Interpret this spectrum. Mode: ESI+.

dict(id="F1", pepmass=561.2659, charge_state="1+", mz_values=np.array([110.0713, 223.1552, 251.1500, 178.1338, 86.0965, 362.1828, 138.0661, 70.0653, 224.1587, 72.0811, 201.1248, 561.2709, 380.1925, 215.1398, 206.1289, 195.1193, 308.2958]), intensity_values=np.array([100, 83, 53, 33, 28, 14, 12, 10, 5, 5, 4, 4, 4, 4, 4, 3, 3]), annotation=["C5H8N3+", "C11H19N4O+", "", "C10H16N3+", "C5H12N+", "C17H24N5O4+", "C6H8N3O+", "C4H8N+", "", "C4H10N+", "", "C26H37N6O8+ (precursor)", "C17H26N5O5+", "", "", "", ""])
Annotation: Ion C26H37N6O8+, likely [M+H]+ of C26H36N6O8; structure open. Retention 104 s.

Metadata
Source: Homo sapiens
Instrument: Q Exactive
Preparation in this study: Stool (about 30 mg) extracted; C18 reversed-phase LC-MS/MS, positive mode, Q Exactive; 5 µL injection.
Material: feces
Method: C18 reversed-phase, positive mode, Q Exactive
Clinical group: inflammatory bowel disease
Study: SEED - Hyperbaric
